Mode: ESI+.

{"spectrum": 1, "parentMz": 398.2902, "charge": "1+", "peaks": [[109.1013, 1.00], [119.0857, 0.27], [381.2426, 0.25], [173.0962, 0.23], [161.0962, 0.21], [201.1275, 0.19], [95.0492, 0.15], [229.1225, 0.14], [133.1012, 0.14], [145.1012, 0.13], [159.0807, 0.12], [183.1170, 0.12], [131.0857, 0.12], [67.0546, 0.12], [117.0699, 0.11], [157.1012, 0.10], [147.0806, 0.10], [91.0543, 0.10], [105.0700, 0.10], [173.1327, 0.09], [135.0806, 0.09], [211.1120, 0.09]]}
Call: Likely formula C22H36O5 ([M+NH4]+, ion C22H40NO5+). Confidence 0.86. Eluted at 240 s.
Assigned peaks: 67.0546 C5H7+; 91.0543 C7H7+; 95.0492 C6H7O+; 105.0700 C8H9+; 109.1013 C8H13+; 117.0699 C9H9+; 119.0857 C9H11+; 131.0857 C10H11+; 133.1012 C10H13+; 135.0806 C9H11O+; 145.1012 C11H13+; 147.0806 C10H11O+; 157.1012 C12H13+; 159.0807 C11H11O+; 161.0962 C11H13O+; 173.0962 C12H13O+; 173.1327 C13H17+; 183.1170 C14H15+; 201.1275 C14H17O+; 211.1120 C15H15O+

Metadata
Source given for the study: environmental samples
Instrument: Q Exactive
Preparation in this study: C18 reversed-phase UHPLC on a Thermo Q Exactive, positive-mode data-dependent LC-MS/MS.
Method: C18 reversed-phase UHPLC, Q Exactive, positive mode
Study: EMP 500 Metabolomics
MassIVE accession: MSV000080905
